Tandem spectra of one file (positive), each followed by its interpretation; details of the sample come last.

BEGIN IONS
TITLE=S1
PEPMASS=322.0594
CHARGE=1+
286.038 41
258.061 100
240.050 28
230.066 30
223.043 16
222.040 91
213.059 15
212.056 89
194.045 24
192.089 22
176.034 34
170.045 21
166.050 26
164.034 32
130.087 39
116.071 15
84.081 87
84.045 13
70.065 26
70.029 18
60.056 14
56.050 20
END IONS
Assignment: Level 4: C11H15NO8S | [M+H]+. It comes off at 23 s.
Peak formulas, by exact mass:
56.050 = C3H6N+
70.029 = C3H4NO+
70.065 = C4H8N+
84.045 = C4H6NO+
84.081 = C5H10N+
116.071 = C5H10NO2+
130.087 = C6H12NO2+
164.034 = C8H6NO3+
166.050 = C8H8NO3+
170.045 = C7H8NO4+
176.034 = C9H6NO3+
194.045 = C9H8NO4+
212.056 = C9H10NO5+
222.040 = C10H8NO5+
230.066 = C9H12NO6+ (loss of C2H4O2S)
240.050 = C10H10NO6+ (loss of CH6O2S)
258.061 = C10H12NO7+ (loss of CH4OS)
286.038 = C11H12NO6S+ (loss of 2 H2O)

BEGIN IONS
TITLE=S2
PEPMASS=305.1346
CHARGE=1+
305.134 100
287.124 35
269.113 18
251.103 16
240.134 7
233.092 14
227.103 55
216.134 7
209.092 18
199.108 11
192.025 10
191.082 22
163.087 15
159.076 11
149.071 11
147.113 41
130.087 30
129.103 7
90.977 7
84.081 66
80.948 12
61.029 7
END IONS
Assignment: Ion C12H21N2O7+, likely [M+H]+ of C12H20N2O7; structure open. It comes off at 18 s.
Peak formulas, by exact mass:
61.029 = C2H5O2+
84.081 = C5H10N+
129.103 = C6H13N2O+
130.087 = C6H12NO2+
147.113 = C6H15N2O2+
149.071 = C8H9N2O+
159.076 = C6H11N2O3+
163.087 = C9H11N2O+
191.082 = C10H11N2O2+
199.108 = C9H15N2O3+
209.092 = C10H13N2O3+ (loss of C2H8O4)
227.103 = C10H15N2O4+ (loss of C2H6O3)
233.092 = C12H13N2O3+ (loss of H8O4)
251.103 = C12H15N2O4+ (loss of 3 H2O)
269.113 = C12H17N2O5+ (loss of 2 H2O)
287.124 = C12H19N2O6+ (loss of H2O)
305.134 = precursor
Structure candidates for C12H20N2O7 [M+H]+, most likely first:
CC(=O)NC(CCCCNC(CC(=O)O)C(=O)O)C(=O)O: 0.11
something else: 0.89

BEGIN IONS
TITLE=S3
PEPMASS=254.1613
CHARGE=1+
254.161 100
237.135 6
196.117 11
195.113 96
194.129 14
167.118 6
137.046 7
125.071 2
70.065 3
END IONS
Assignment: Composition C11H20N5O2+; not identified further. Likely class: Carboxylic acids and derivatives. It comes off at 24 s.
Peak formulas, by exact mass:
137.046 = C5H5N4O+
167.118 = C9H15N2O+ (loss of C2H5N3O)
194.129 = C10H16N3O+ (loss of CH4N2O)
195.113 = C10H15N2O2+ (loss of CH5N3)
237.135 = C11H17N4O2+ (loss of NH3)
254.161 = precursor

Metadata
Organism: Mus musculus
Mass spectrometer: Q Exactive
This injection: material: feces; treatment: mono-colonized with Paraprevotella clara
Study: Mono-Colonized GF Reporter Mice
Keywords: Germ-free, Mouse
